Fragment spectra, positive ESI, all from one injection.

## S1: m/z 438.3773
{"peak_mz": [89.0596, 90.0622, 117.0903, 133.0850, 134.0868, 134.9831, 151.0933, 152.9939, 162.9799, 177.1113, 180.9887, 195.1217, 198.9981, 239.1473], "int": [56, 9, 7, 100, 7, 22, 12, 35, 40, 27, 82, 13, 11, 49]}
C23H52NO6+; most likely C23H48O6 as [M+NH4]+. No structure assigned. Class: Organooxygen compounds. (p = 0.93). Eluted at 7.7 min.
Assigned peaks: m/z 117.0903 C6H13O2+ | m/z 195.1217 C8H19O5+ | m/z 239.1473 C10H23O6+
Possible structures for C23H48O6 [M+NH4]+ (probability): 2-[2-[2-[2-(2-tridecoxyethoxy)ethoxy]ethoxy]ethoxy]ethanol, CCCCCCCCCCCCCOCCOCCOCCOCCOCCO, p=20% | CCCCCCCCCCCC(C)OCCOCCOCCOCCOCCO (in silico), p=7% | other, p=73%

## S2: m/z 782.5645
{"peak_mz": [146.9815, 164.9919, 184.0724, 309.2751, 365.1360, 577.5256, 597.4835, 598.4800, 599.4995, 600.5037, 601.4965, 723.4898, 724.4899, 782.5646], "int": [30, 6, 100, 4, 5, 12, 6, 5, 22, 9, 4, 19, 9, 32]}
The ion is C42H82NNaO8P+. Class: Glycerophospholipids. (p = 0.97). Eluted at 8.9 min.
Assigned peaks: m/z 146.9815 C2H5NaO4P+ | m/z 164.9919 C2H7NaO5P+ | m/z 309.2751 C18H38NaO2+ | m/z 723.4898 C39H73NaO8P+ loss of C3H9N | m/z 724.4899 C38H72NNaO8P+ loss of C4H10 | m/z 782.5646 C42H82NNaO8P+ (precursor)

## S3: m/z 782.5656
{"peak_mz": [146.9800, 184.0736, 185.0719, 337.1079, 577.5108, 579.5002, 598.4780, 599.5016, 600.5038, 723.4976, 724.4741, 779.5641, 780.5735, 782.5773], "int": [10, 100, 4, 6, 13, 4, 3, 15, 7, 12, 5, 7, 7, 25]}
The ion is C42H82NNaO8P+. Class: Glycerophospholipids. This ion alone may not settle the call. (p = 0.97). Eluted at 9.5 min.

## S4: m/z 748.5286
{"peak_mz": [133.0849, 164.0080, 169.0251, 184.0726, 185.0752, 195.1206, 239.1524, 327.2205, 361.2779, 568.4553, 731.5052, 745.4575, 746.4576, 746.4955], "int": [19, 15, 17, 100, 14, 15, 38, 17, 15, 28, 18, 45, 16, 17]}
Precursor ion composition C43H75NO7P+; no structure assigned. Eluted at 9.0 min.
Assigned peaks: m/z 169.0251 C4H10O5P+ | m/z 184.0726 C5H15NO4P+

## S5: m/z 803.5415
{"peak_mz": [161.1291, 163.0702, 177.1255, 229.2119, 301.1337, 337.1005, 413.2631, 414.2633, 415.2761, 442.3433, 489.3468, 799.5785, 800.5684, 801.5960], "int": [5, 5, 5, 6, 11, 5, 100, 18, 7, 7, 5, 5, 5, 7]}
The ion is C48H76NaO8+. Class: Steroids and steroid derivatives. (p = 0.98). Eluted at 9.8 min.
Assigned peaks: m/z 413.2631 C24H38NaO4+

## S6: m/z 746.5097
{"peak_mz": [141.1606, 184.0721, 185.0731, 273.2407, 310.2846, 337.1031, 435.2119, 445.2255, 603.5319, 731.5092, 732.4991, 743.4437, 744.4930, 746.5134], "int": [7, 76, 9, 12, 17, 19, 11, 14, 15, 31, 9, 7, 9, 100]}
Ion formula probably C43H73NO7P+. Class: Glycerophospholipids. (p = 0.74). Eluted at 8.8 min.
Assigned peaks: m/z 184.0721 C5H15NO4P+ | m/z 273.2407 C16H33O3+ | m/z 603.5319 C39H71O4+ | m/z 746.5134 C43H73NO7P+ (precursor)

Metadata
Species: Homo sapiens
Acquired on: maXis
Study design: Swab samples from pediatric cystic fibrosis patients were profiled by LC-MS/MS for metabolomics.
Clinical group: pediatric cystic fibrosis
Method: maXis LC-MS/MS
Study: Pediatric CF samples
Keywords: Cystic fibrosis, pediatric
